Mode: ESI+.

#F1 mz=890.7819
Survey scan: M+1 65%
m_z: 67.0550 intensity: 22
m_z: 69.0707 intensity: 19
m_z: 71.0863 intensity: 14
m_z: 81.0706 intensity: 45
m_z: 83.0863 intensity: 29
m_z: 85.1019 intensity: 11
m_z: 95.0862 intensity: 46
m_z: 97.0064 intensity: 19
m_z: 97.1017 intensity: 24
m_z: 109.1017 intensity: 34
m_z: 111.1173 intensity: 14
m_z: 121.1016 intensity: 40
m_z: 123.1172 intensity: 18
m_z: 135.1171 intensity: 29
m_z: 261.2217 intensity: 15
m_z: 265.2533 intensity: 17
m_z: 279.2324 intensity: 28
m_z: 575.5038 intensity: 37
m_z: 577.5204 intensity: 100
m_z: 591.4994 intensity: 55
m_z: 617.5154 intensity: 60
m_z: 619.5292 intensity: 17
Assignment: Tentative composition C55H104NO7+. Observed at 994 s. Collision energy 27.5.
Annotated peaks: 617.5154 = C39H69O5+ | 591.4994 = C37H67O5+ | 577.5204 = C37H69O4+ | 575.5038 = C37H67O4+ | 279.2324 = C18H31O2+ | 265.2533 = C18H33O+ | 261.2217 = C18H29O+ | 135.1171 = C10H15+ | 123.1172 = C9H15+ | 121.1016 = C9H13+ | 111.1173 = C8H15+ | 109.1017 = C8H13+ | 97.1017 = C7H13+ | 95.0862 = C7H11+ | 85.1019 = C6H13+ | 83.0863 = C6H11+ | 81.0706 = C6H9+ | 71.0863 = C5H11+ | 69.0707 = C5H9+ | 67.0550 = C5H7+

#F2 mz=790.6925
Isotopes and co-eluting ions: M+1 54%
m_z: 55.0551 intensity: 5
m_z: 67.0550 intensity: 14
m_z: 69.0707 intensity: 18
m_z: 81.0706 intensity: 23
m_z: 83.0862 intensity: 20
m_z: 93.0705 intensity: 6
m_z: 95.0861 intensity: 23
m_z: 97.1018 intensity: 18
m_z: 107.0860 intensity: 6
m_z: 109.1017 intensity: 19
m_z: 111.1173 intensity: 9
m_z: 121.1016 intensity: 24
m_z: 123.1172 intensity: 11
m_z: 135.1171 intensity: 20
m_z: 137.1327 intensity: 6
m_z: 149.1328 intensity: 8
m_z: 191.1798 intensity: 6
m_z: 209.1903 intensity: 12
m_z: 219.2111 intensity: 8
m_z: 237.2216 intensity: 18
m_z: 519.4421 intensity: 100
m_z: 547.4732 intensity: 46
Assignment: triacylglycerol; TG 46:3; C49H88O6; [M+NH4]+. Only the total of carbons and double bonds is known. Observed at 1028 s. Collision energy 27.5.
Annotated peaks: 547.4732 = C35H63O4+ | 519.4421 = C33H59O4+ | 237.2216 = C16H29O+ | 219.2111 = C16H27+ | 209.1903 = C14H25O+ | 191.1798 = C14H23+ | 149.1328 = C11H17+ | 137.1327 = C10H17+ | 135.1171 = C10H15+ | 123.1172 = C9H15+ | 121.1016 = C9H13+ | 111.1173 = C8H15+ | 109.1017 = C8H13+ | 107.0860 = C8H11+ | 97.1018 = C7H13+ | 95.0861 = C7H11+ | 93.0705 = C7H9+ | 83.0862 = C6H11+ | 81.0706 = C6H9+ | 69.0707 = C5H9+ | 67.0550 = C5H7+ | 55.0551 = C4H7+

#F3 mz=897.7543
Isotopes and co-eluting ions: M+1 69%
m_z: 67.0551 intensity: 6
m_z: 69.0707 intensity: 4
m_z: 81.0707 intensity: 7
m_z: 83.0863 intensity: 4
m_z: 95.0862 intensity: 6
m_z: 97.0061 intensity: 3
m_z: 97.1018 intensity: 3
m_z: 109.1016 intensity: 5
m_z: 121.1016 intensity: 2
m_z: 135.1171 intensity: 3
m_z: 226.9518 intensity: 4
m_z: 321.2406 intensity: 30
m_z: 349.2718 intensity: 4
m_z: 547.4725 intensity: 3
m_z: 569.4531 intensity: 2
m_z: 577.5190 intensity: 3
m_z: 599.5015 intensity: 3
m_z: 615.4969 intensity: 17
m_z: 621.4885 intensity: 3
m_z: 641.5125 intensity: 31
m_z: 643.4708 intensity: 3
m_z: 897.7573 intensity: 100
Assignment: Tentative composition C55H102NaO7+. Observed at 1070 s. Collision energy 27.5.
Annotated peaks: 897.7573 = C55H102NaO7+ precursor | 641.5125 = C39H70NaO5+ | 615.4969 = C37H68NaO5+ | 599.5015 = C37H68NaO4+ | 577.5190 = C35H70NaO4+ | 349.2718 = C20H38NaO3+ | 321.2406 = C18H34NaO3+ | 135.1171 = C10H15+ | 121.1016 = C9H13+ | 109.1016 = C8H13+ | 97.1018 = C7H13+ | 95.0862 = C7H11+ | 83.0863 = C6H11+ | 81.0707 = C6H9+ | 69.0707 = C5H9+ | 67.0551 = C5H7+

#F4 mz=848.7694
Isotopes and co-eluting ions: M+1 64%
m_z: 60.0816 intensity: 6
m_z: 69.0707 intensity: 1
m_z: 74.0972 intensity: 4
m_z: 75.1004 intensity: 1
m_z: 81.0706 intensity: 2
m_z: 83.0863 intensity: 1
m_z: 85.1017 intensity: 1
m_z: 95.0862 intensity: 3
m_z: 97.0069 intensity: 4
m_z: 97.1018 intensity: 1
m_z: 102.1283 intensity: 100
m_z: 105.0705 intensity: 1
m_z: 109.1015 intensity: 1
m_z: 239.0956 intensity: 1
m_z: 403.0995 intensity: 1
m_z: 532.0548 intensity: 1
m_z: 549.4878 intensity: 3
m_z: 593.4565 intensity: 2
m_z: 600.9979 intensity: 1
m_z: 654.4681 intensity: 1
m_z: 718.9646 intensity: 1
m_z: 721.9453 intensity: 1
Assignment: Ion formula C53H102NO6+; adduct and structure open. Likely class: Glycerolipids. Observed at 1035 s. Collision energy 27.5.

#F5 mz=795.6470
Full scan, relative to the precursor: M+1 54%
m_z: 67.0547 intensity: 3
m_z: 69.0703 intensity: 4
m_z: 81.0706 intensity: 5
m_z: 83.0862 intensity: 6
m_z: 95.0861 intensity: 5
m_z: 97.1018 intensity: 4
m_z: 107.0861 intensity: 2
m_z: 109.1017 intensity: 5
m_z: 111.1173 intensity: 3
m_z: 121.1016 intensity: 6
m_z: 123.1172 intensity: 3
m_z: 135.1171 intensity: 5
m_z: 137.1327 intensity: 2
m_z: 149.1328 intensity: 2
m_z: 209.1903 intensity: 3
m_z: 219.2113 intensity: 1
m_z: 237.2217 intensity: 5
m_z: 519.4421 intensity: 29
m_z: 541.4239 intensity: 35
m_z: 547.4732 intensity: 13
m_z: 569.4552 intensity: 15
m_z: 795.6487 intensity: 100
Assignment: C49H88NaO6+; most likely C49H88O6 as [M+Na]+. No structure assigned. Likely class: Glycerolipids. Observed at 1028 s. Collision energy 27.5.
Annotated peaks: 795.6487 = C49H88NaO6+ precursor | 569.4552 = C35H62NaO4+ | 541.4239 = C33H58NaO4+ | 237.2217 = C16H29O+ | 219.2113 = C16H27+ | 209.1903 = C14H25O+ | 149.1328 = C11H17+ | 137.1327 = C10H17+ | 135.1171 = C10H15+ | 123.1172 = C9H15+ | 121.1016 = C9H13+ | 111.1173 = C8H15+ | 109.1017 = C8H13+ | 107.0861 = C8H11+ | 97.1018 = C7H13+ | 95.0861 = C7H11+ | 83.0862 = C6H11+ | 81.0706 = C6H9+ | 69.0703 = C5H9+ | 67.0547 = C5H7+

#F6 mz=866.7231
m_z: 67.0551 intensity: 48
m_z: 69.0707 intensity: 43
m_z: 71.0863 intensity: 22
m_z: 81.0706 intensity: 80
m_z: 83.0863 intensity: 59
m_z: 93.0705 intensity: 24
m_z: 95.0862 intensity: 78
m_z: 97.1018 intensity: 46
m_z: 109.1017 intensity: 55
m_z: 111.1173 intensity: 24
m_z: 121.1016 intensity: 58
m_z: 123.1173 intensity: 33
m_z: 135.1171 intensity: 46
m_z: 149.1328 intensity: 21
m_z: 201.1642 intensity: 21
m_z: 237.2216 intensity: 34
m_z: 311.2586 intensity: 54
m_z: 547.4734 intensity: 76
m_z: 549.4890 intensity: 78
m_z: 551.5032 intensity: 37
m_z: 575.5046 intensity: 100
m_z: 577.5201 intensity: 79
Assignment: C55H96NO6+; most likely C55H92O6 as [M+NH4]+. No structure assigned. Likely class: Glycerolipids. Observed at 1026 s. Collision energy 27.5.
Annotated peaks: 577.5201 = C37H69O4+ | 575.5046 = C37H67O4+ | 549.4890 = C35H65O4+ | 547.4734 = C35H63O4+ | 311.2586 = C19H35O3+ | 237.2216 = C16H29O+ | 201.1642 = C15H21+ | 149.1328 = C11H17+ | 135.1171 = C10H15+ | 123.1173 = C9H15+ | 121.1016 = C9H13+ | 111.1173 = C8H15+ | 109.1017 = C8H13+ | 97.1018 = C7H13+ | 95.0862 = C7H11+ | 93.0705 = C7H9+ | 83.0863 = C6H11+ | 81.0706 = C6H9+ | 71.0863 = C5H11+ | 69.0707 = C5H9+ | 67.0551 = C5H7+

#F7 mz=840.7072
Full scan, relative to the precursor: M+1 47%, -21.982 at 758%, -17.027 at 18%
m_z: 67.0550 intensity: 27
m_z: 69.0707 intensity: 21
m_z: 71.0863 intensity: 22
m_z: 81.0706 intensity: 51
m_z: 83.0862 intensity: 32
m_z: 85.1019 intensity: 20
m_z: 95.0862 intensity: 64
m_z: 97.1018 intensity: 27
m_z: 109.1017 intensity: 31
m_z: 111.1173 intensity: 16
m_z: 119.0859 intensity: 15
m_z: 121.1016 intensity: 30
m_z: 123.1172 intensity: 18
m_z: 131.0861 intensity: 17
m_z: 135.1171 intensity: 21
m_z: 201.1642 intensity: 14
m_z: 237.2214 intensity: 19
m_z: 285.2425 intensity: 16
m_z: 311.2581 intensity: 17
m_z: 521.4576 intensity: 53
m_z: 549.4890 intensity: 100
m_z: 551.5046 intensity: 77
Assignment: C53H94NO6+; most likely C53H90O6 as [M+NH4]+. No structure assigned. Likely class: Glycerolipids. Observed at 1031 s. Collision energy 27.5.
Annotated peaks: 551.5046 = C35H67O4+ | 549.4890 = C35H65O4+ | 521.4576 = C33H61O4+ | 237.2214 = C16H29O+ | 201.1642 = C15H21+ | 135.1171 = C10H15+ | 131.0861 = C10H11+ | 123.1172 = C9H15+ | 121.1016 = C9H13+ | 119.0859 = C9H11+ | 111.1173 = C8H15+ | 109.1017 = C8H13+ | 97.1018 = C7H13+ | 95.0862 = C7H11+ | 85.1019 = C6H13+ | 83.0862 = C6H11+ | 81.0706 = C6H9+ | 71.0863 = C5H11+ | 69.0707 = C5H9+ | 67.0550 = C5H7+

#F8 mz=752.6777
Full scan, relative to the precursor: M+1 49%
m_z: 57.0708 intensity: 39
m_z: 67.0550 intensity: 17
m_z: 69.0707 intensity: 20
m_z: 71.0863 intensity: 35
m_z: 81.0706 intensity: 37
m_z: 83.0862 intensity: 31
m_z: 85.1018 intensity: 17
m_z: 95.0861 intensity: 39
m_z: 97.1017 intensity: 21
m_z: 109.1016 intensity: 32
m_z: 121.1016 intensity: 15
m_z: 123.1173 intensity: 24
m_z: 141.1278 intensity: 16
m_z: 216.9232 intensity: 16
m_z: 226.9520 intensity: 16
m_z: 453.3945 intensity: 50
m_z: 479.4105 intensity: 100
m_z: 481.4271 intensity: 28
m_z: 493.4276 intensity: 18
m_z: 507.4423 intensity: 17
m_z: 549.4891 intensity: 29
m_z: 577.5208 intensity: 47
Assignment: triacylglycerol; TG 43:1; C46H86O6; [M+NH4]+. Observed at 1065 s. Collision energy 27.5.
Annotated peaks: 577.5208 = C37H69O4+ (C9H21NO2 lost) | 549.4891 = C35H65O4+ | 507.4423 = C32H59O4+ | 493.4276 = C31H57O4+ | 481.4271 = C30H57O4+ | 479.4105 = C30H55O4+ | 453.3945 = C28H53O4+ | 141.1278 = C9H17O+ | 123.1173 = C9H15+ | 121.1016 = C9H13+ | 109.1016 = C8H13+ | 97.1017 = C7H13+ | 95.0861 = C7H11+ | 85.1018 = C6H13+ | 83.0862 = C6H11+ | 81.0706 = C6H9+ | 71.0863 = C5H11+ | 69.0707 = C5H9+ | 67.0550 = C5H7+ | 57.0708 = C4H9+

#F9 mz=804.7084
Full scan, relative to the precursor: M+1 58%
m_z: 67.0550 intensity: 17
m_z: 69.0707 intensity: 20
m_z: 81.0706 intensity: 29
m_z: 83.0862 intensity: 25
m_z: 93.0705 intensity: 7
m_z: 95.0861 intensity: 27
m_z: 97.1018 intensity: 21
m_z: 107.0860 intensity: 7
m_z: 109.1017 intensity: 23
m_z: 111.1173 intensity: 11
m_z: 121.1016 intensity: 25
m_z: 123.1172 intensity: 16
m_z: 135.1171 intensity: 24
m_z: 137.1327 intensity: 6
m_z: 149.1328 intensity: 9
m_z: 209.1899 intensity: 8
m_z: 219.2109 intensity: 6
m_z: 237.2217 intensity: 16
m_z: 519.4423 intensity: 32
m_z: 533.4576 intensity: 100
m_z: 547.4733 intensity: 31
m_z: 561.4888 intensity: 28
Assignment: Lipid: TG 47:3 (C50H90O6, [M+NH4]+). Observed at 1053 s. Collision energy 27.5.
Annotated peaks: 561.4888 = C36H65O4+ | 547.4733 = C35H63O4+ | 533.4576 = C34H61O4+ | 519.4423 = C33H59O4+ | 237.2217 = C16H29O+ | 219.2109 = C16H27+ | 149.1328 = C11H17+ | 137.1327 = C10H17+ | 135.1171 = C10H15+ | 123.1172 = C9H15+ | 121.1016 = C9H13+ | 111.1173 = C8H15+ | 109.1017 = C8H13+ | 107.0860 = C8H11+ | 97.1018 = C7H13+ | 95.0861 = C7H11+ | 93.0705 = C7H9+ | 83.0862 = C6H11+ | 81.0706 = C6H9+ | 69.0707 = C5H9+ | 67.0550 = C5H7+

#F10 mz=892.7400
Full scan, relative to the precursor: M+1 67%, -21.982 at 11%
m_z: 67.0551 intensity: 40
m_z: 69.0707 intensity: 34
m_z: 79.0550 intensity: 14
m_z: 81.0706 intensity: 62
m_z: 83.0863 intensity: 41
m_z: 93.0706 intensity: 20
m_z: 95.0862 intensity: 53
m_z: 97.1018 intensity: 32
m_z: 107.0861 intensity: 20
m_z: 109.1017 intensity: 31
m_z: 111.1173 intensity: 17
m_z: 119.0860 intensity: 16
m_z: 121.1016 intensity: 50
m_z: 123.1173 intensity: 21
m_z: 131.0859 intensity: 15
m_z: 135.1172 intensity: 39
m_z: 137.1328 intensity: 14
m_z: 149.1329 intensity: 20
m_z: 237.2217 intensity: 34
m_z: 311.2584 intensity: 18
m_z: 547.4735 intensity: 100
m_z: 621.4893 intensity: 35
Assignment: triacylglycerol; TG 54:8; C57H94O6; [M+NH4]+. Observed at 1055 s. Collision energy 27.5.
Annotated peaks: 621.4893 = C41H65O4+ | 547.4735 = C35H63O4+ | 311.2584 = C19H35O3+ | 237.2217 = C16H29O+ | 149.1329 = C11H17+ | 137.1328 = C10H17+ | 135.1172 = C10H15+ | 131.0859 = C10H11+ | 123.1173 = C9H15+ | 121.1016 = C9H13+ | 119.0860 = C9H11+ | 111.1173 = C8H15+ | 109.1017 = C8H13+ | 107.0861 = C8H11+ | 97.1018 = C7H13+ | 95.0862 = C7H11+ | 93.0706 = C7H9+ | 83.0863 = C6H11+ | 81.0706 = C6H9+ | 79.0550 = C6H7+ | 69.0707 = C5H9+ | 67.0551 = C5H7+

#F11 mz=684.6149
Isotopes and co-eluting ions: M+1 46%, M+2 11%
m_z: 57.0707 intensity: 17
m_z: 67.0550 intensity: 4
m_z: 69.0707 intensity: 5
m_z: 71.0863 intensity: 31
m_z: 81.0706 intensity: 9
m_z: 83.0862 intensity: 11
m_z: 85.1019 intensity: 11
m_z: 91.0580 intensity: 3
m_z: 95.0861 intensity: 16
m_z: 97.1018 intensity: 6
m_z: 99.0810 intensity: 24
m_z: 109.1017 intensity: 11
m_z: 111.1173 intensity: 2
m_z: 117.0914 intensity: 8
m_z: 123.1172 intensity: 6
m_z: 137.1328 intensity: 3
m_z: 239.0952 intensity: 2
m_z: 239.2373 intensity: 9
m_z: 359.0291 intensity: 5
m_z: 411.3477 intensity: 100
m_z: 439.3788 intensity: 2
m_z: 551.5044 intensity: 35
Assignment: [M+NH4]+ of TG 38:0, C41H78O6 (rule-based lipid annotation). Observed at 990 s. Collision energy 27.5.
Annotated peaks: 551.5044 = C35H67O4+ (C6H15NO2 lost) | 411.3477 = C25H47O4+ | 239.2373 = C16H31O+ | 123.1172 = C9H15+ | 117.0914 = C6H13O2+ | 109.1017 = C8H13+ | 99.0810 = C6H11O+ | 97.1018 = C7H13+ | 95.0861 = C7H11+ | 85.1019 = C6H13+ | 83.0862 = C6H11+ | 81.0706 = C6H9+ | 71.0863 = C5H11+ | 69.0707 = C5H9+ | 57.0707 = C4H9+

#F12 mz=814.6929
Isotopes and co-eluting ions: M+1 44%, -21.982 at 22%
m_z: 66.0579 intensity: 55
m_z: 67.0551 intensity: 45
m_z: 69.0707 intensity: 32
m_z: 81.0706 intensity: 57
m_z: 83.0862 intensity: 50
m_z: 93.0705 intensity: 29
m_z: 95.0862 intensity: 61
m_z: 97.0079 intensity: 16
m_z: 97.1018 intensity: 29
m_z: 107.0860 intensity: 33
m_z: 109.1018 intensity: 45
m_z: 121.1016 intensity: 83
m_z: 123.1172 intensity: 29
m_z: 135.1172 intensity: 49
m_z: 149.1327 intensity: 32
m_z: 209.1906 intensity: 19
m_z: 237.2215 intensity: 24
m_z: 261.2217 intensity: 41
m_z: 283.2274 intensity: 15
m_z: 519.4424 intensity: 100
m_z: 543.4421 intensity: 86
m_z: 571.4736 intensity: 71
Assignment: Lipid: TG 48:5 (C51H88O6, [M+NH4]+). Observed at 983 s. Collision energy 27.5.
Annotated peaks: 571.4736 = C37H63O4+ | 543.4421 = C35H59O4+ | 519.4424 = C33H59O4+ | 283.2274 = C17H31O3+ | 261.2217 = C18H29O+ | 237.2215 = C16H29O+ | 209.1906 = C14H25O+ | 149.1327 = C11H17+ | 135.1172 = C10H15+ | 123.1172 = C9H15+ | 121.1016 = C9H13+ | 109.1018 = C8H13+ | 107.0860 = C8H11+ | 97.1018 = C7H13+ | 95.0862 = C7H11+ | 93.0705 = C7H9+ | 83.0862 = C6H11+ | 81.0706 = C6H9+ | 69.0707 = C5H9+ | 67.0551 = C5H7+

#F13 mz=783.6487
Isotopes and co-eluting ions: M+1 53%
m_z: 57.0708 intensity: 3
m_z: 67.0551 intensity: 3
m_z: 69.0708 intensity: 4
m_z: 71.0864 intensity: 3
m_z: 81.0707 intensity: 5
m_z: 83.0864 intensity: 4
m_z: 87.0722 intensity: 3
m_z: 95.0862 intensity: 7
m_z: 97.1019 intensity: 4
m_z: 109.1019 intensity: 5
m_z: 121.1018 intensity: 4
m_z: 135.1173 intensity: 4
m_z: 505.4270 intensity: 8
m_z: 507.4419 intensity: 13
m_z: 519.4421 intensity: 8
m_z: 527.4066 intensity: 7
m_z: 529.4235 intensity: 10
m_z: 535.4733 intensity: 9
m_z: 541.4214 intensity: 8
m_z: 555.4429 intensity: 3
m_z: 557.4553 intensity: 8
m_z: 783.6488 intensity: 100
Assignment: C48H88NaO6+; most likely C48H88O6 as [M+Na]+. No structure assigned. Likely class: Glycerolipids. Observed at 1068 s. Collision energy 27.5.
Annotated peaks: 783.6488 = C48H88NaO6+ precursor | 557.4553 = C34H62NaO4+ | 555.4429 = C34H60NaO4+ | 529.4235 = C32H58NaO4+ | 135.1173 = C10H15+ | 121.1018 = C9H13+ | 109.1019 = C8H13+ | 97.1019 = C7H13+ | 95.0862 = C7H11+ | 83.0864 = C6H11+ | 81.0707 = C6H9+ | 71.0864 = C5H11+ | 69.0708 = C5H9+ | 67.0551 = C5H7+ | 57.0708 = C4H9+

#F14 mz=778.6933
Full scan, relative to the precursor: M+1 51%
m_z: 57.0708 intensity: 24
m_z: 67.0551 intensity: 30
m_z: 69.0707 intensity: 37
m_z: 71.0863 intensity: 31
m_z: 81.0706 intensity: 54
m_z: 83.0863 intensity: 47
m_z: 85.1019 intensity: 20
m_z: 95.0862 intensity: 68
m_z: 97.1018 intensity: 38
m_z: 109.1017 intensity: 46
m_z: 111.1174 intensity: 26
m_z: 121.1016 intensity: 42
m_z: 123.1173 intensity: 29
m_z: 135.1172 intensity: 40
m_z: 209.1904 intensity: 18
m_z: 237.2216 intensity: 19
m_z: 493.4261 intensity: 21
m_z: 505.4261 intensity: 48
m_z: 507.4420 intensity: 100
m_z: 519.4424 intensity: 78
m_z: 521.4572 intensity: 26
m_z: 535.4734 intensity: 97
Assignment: Level 3: TG 45:2 | C48H88O6 | [M+NH4]+. Observed at 1066 s. Collision energy 27.5.
Annotated peaks: 535.4734 = C34H63O4+ | 521.4572 = C33H61O4+ | 519.4424 = C33H59O4+ | 507.4420 = C32H59O4+ | 505.4261 = C32H57O4+ | 493.4261 = C31H57O4+ | 237.2216 = C16H29O+ | 209.1904 = C14H25O+ | 135.1172 = C10H15+ | 123.1173 = C9H15+ | 121.1016 = C9H13+ | 111.1174 = C8H15+ | 109.1017 = C8H13+ | 97.1018 = C7H13+ | 95.0862 = C7H11+ | 85.1019 = C6H13+ | 83.0863 = C6H11+ | 81.0706 = C6H9+ | 71.0863 = C5H11+ | 69.0707 = C5H9+ | 67.0551 = C5H7+ | 57.0708 = C4H9+

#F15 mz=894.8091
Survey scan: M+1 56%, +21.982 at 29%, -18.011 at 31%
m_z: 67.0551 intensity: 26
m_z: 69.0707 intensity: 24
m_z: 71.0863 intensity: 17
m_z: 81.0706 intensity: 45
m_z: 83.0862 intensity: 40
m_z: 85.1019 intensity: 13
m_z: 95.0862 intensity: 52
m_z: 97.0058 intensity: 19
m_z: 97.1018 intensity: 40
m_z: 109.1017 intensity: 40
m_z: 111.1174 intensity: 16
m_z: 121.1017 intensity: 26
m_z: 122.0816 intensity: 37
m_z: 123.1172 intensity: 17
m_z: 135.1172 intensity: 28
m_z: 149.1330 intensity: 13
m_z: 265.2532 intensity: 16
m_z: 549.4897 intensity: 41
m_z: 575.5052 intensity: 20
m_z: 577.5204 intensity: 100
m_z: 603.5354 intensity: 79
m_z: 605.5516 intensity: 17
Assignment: Ion formula C55H108NO7+; adduct and structure open. Likely class: Glycerolipids. Observed at 1026 s. Collision energy 27.5.
Annotated peaks: 605.5516 = C39H73O4+ | 577.5204 = C37H69O4+ | 549.4897 = C35H65O4+ | 265.2532 = C18H33O+ | 149.1330 = C11H17+ | 135.1172 = C10H15+ | 123.1172 = C9H15+ | 121.1017 = C9H13+ | 111.1174 = C8H15+ | 109.1017 = C8H13+ | 97.1018 = C7H13+ | 95.0862 = C7H11+ | 85.1019 = C6H13+ | 83.0862 = C6H11+ | 81.0706 = C6H9+ | 71.0863 = C5H11+ | 69.0707 = C5H9+ | 67.0551 = C5H7+

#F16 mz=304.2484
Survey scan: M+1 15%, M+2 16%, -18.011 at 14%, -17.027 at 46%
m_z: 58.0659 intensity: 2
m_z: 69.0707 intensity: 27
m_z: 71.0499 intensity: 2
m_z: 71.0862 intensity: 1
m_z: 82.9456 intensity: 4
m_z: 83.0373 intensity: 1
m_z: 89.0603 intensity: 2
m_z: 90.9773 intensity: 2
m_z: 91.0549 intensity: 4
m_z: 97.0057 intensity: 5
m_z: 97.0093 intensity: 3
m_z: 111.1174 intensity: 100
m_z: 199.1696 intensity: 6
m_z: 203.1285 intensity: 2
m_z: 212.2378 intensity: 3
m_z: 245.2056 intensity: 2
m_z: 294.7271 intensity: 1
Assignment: Ion formula C16H34NO4+; adduct and structure open. Likely class: Carboxylic acids and derivatives. Observed at 1022 s. Collision energy 27.5.
Annotated peaks: 199.1696 = C12H23O2+ (C4H11NO2 lost) | 111.1174 = C8H15+ (C8H19NO4 lost) | 91.0549 = C7H7+ | 69.0707 = C5H9+

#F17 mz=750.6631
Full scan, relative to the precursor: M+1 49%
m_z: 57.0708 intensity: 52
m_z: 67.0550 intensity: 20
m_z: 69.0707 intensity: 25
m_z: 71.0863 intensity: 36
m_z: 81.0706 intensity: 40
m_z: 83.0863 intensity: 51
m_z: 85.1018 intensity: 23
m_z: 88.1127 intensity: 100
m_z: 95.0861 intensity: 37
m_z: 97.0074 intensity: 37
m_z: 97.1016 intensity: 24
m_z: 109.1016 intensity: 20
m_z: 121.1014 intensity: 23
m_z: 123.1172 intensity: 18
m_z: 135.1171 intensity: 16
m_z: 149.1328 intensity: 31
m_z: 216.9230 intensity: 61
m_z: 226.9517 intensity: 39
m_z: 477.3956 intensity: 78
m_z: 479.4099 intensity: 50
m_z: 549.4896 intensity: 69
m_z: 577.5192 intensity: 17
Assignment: Ion formula C46H88NO6+; adduct and structure open. Likely class: Glycerolipids. Observed at 1019 s. Collision energy 27.5.
Annotated peaks: 577.5192 = C37H69O4+ (C9H19NO2 lost) | 549.4896 = C35H65O4+ | 479.4099 = C30H55O4+ | 477.3956 = C30H53O4+ | 149.1328 = C11H17+ | 135.1171 = C10H15+ | 123.1172 = C9H15+ | 121.1014 = C9H13+ | 109.1016 = C8H13+ | 97.1016 = C7H13+ | 95.0861 = C7H11+ | 85.1018 = C6H13+ | 83.0863 = C6H11+ | 81.0706 = C6H9+ | 71.0863 = C5H11+ | 69.0707 = C5H9+ | 67.0550 = C5H7+ | 57.0708 = C4H9+

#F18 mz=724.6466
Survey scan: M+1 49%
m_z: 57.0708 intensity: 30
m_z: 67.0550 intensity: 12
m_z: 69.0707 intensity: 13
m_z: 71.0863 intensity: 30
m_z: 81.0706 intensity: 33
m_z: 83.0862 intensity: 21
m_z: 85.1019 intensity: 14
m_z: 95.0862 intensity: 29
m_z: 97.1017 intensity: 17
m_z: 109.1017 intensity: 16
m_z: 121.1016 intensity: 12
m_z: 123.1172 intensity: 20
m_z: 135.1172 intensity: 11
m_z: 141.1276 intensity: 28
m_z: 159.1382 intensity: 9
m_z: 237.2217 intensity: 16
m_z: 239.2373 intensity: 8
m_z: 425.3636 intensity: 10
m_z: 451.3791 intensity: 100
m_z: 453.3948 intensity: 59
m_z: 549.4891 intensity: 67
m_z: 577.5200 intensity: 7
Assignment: Lipid: TG 41:1 (C44H82O6, [M+NH4]+). Observed at 1006 s. Collision energy 27.5.
Annotated peaks: 577.5200 = C37H69O4+ (C7H17NO2 lost) | 549.4891 = C35H65O4+ (C9H21NO2 lost) | 453.3948 = C28H53O4+ | 451.3791 = C28H51O4+ | 425.3636 = C26H49O4+ | 239.2373 = C16H31O+ | 237.2217 = C16H29O+ | 159.1382 = C9H19O2+ | 141.1276 = C9H17O+ | 135.1172 = C10H15+ | 123.1172 = C9H15+ | 121.1016 = C9H13+ | 109.1017 = C8H13+ | 97.1017 = C7H13+ | 95.0862 = C7H11+ | 85.1019 = C6H13+ | 83.0862 = C6H11+ | 81.0706 = C6H9+ | 71.0863 = C5H11+ | 69.0707 = C5H9+ | 67.0550 = C5H7+ | 57.0708 = C4H9+

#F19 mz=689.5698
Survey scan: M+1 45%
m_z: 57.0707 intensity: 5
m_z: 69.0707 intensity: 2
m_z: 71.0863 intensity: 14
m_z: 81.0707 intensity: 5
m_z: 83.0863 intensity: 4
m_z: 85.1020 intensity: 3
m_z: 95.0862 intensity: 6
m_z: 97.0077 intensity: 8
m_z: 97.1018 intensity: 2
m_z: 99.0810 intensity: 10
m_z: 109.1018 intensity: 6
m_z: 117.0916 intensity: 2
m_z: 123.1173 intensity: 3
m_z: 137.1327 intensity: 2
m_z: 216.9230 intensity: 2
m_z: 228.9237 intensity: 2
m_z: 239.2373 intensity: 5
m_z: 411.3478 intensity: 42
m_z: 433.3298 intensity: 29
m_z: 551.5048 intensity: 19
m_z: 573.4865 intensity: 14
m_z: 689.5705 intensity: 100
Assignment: C41H78NaO6+; most likely C41H78O6 as [M+Na]+. No structure assigned. Likely class: Glycerolipids. Observed at 993 s. Collision energy 27.5.
Annotated peaks: 689.5705 = C41H78NaO6+ precursor | 573.4865 = C35H66NaO4+ (C6H12O2 lost) | 433.3298 = C25H46NaO4+ | 239.2373 = C16H31O+ | 123.1173 = C9H15+ | 117.0916 = C6H13O2+ | 109.1018 = C8H13+ | 99.0810 = C6H11O+ | 97.1018 = C7H13+ | 95.0862 = C7H11+ | 85.1020 = C6H13+ | 83.0863 = C6H11+ | 81.0707 = C6H9+ | 71.0863 = C5H11+ | 69.0707 = C5H9+ | 57.0707 = C4H9+

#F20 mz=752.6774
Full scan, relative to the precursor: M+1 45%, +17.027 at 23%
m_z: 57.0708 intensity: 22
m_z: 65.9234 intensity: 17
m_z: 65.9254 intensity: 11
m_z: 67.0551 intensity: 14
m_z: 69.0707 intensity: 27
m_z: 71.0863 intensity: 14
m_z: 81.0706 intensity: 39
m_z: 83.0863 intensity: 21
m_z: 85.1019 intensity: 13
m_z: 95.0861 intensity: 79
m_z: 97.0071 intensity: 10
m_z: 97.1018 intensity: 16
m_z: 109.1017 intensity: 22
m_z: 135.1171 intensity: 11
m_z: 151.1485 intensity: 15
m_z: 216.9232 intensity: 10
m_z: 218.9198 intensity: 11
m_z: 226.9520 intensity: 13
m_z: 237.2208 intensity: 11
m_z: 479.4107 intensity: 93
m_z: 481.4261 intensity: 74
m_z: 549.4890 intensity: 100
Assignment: Lipid: TG 43:1 (C46H86O6, [M+NH4]+). Observed at 1038 s. Collision energy 27.5.
Annotated peaks: 549.4890 = C35H65O4+ | 481.4261 = C30H57O4+ | 479.4107 = C30H55O4+ | 151.1485 = C11H19+ | 135.1171 = C10H15+ | 109.1017 = C8H13+ | 97.1018 = C7H13+ | 95.0861 = C7H11+ | 85.1019 = C6H13+ | 83.0863 = C6H11+ | 81.0706 = C6H9+ | 71.0863 = C5H11+ | 69.0707 = C5H9+ | 67.0551 = C5H7+ | 57.0708 = C4H9+

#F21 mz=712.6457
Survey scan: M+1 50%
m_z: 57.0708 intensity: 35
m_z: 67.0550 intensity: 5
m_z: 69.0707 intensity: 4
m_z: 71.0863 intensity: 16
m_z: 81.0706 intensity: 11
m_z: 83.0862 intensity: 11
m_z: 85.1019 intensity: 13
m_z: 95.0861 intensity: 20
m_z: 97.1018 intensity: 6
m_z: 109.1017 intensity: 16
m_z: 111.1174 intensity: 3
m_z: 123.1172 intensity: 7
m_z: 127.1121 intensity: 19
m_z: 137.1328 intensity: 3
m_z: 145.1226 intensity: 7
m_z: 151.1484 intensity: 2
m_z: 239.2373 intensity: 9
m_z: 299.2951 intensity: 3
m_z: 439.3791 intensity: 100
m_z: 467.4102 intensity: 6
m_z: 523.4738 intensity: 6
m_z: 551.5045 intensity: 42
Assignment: Lipid: TG 40:0 (C43H82O6, [M+NH4]+). Observed at 1047 s. Collision energy 27.5.
Annotated peaks: 551.5045 = C35H67O4+ (C8H19NO2 lost) | 523.4738 = C33H63O4+ (C10H23NO2 lost) | 467.4102 = C29H55O4+ | 439.3791 = C27H51O4+ | 239.2373 = C16H31O+ | 145.1226 = C8H17O2+ | 127.1121 = C8H15O+ | 123.1172 = C9H15+ | 109.1017 = C8H13+ | 97.1018 = C7H13+ | 95.0861 = C7H11+ | 85.1019 = C6H13+ | 83.0862 = C6H11+ | 81.0706 = C6H9+ | 71.0863 = C5H11+ | 69.0707 = C5H9+ | 67.0550 = C5H7+ | 57.0708 = C4H9+

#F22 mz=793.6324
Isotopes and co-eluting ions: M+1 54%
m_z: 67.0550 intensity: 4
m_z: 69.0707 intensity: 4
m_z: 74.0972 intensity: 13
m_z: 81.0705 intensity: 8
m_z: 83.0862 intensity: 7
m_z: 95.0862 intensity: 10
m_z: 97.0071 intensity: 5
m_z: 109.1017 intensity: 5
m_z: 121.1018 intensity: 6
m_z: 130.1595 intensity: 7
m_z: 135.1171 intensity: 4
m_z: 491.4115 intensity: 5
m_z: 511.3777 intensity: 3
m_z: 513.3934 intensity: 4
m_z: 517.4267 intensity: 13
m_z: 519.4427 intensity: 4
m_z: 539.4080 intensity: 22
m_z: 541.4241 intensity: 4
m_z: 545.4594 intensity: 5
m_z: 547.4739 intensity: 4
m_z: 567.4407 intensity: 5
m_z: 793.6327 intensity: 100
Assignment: C49H86NaO6+; most likely C49H86O6 as [M+Na]+. No structure assigned. Likely class: Glycerolipids. Observed at 981 s. Collision energy 27.5.
Annotated peaks: 793.6327 = C49H86NaO6+ precursor | 567.4407 = C35H60NaO4+ | 545.4594 = C35H61O4+ | 541.4241 = C33H58NaO4+ | 539.4080 = C33H56NaO4+ | 513.3934 = C31H54NaO4+ | 511.3777 = C31H52NaO4+ | 135.1171 = C10H15+ | 121.1018 = C9H13+ | 109.1017 = C8H13+ | 95.0862 = C7H11+ | 83.0862 = C6H11+ | 81.0705 = C6H9+ | 69.0707 = C5H9+ | 67.0550 = C5H7+

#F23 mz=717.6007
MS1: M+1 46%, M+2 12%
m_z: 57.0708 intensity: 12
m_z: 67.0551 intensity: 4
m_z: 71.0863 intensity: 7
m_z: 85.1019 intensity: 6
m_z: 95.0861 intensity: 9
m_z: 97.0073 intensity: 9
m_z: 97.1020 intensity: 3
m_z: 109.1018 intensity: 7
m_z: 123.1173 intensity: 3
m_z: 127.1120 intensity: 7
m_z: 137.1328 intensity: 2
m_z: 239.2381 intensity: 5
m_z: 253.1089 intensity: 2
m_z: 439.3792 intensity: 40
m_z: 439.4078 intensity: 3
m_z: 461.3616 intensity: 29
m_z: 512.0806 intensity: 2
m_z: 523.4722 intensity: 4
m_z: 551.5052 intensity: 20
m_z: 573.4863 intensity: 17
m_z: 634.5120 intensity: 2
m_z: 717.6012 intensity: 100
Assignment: C43H82NaO6+; most likely C43H82O6 as [M+Na]+. No structure assigned. Likely class: Glycerolipids. Observed at 1046 s. Collision energy 27.5.
Annotated peaks: 717.6012 = C43H82NaO6+ precursor | 573.4863 = C35H66NaO4+ (C8H16O2 lost) | 523.4722 = C31H64NaO4+ (C12H18O2 lost) | 461.3616 = C27H50NaO4+ | 239.2381 = C16H31O+ | 137.1328 = C10H17+ | 127.1120 = C8H15O+ | 123.1173 = C9H15+ | 109.1018 = C8H13+ | 97.1020 = C7H13+ | 95.0861 = C7H11+ | 85.1019 = C6H13+ | 71.0863 = C5H11+ | 67.0551 = C5H7+ | 57.0708 = C4H9+

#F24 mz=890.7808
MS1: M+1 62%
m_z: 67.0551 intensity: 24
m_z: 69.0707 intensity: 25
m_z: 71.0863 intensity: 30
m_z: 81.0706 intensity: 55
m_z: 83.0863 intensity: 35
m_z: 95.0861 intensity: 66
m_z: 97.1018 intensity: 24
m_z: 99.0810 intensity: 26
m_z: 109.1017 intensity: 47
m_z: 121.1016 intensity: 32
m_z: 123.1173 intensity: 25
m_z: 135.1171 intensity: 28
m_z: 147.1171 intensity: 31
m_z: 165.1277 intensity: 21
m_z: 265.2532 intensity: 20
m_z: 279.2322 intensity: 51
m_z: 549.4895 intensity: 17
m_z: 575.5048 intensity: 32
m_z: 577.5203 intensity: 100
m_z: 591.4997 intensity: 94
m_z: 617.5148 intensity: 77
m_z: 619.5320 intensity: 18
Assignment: Tentative composition C55H104NO7+. Observed at 1026 s. Collision energy 27.5.
Annotated peaks: 619.5320 = C39H71O5+ | 617.5148 = C39H69O5+ | 591.4997 = C37H67O5+ | 577.5203 = C37H69O4+ | 575.5048 = C37H67O4+ | 549.4895 = C35H65O4+ | 279.2322 = C18H31O2+ | 265.2532 = C18H33O+ | 165.1277 = C11H17O+ | 147.1171 = C11H15+ | 135.1171 = C10H15+ | 123.1173 = C9H15+ | 121.1016 = C9H13+ | 109.1017 = C8H13+ | 99.0810 = C6H11O+ | 97.1018 = C7H13+ | 95.0861 = C7H11+ | 83.0863 = C6H11+ | 81.0706 = C6H9+ | 71.0863 = C5H11+ | 69.0707 = C5H9+ | 67.0551 = C5H7+

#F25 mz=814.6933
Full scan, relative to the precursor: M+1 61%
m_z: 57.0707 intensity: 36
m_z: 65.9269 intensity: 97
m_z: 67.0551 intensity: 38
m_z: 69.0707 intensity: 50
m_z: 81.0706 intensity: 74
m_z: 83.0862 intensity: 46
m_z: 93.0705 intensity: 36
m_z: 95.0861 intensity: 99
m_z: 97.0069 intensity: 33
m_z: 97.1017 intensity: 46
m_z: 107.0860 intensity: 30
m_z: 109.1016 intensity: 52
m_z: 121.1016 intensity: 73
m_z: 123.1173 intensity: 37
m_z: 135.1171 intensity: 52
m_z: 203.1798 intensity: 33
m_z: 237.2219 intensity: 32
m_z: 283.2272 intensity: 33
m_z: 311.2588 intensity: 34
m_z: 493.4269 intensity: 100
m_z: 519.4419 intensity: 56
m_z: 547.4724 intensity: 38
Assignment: [M+NH4]+ of TG 48:5, C51H88O6 (rule-based lipid annotation). Sum composition; the individual chains are not resolved. Observed at 1016 s. Collision energy 27.5.
Annotated peaks: 547.4724 = C35H63O4+ | 519.4419 = C33H59O4+ | 493.4269 = C31H57O4+ | 311.2588 = C19H35O3+ | 283.2272 = C17H31O3+ | 237.2219 = C16H29O+ | 203.1798 = C15H23+ | 135.1171 = C10H15+ | 123.1173 = C9H15+ | 121.1016 = C9H13+ | 109.1016 = C8H13+ | 107.0860 = C8H11+ | 97.1017 = C7H13+ | 95.0861 = C7H11+ | 93.0705 = C7H9+ | 83.0862 = C6H11+ | 81.0706 = C6H9+ | 69.0707 = C5H9+ | 67.0551 = C5H7+ | 57.0707 = C4H9+

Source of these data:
Source: Homo sapiens
MS platform: Thermo Q Exactive Orbitrap
Material: Adipocyte spheroids
Method: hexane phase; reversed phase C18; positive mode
Treatment: adipogenic differentiation cocktail
Extract: hexane phase
Strain: TERT-hWA
Time: day 12
Data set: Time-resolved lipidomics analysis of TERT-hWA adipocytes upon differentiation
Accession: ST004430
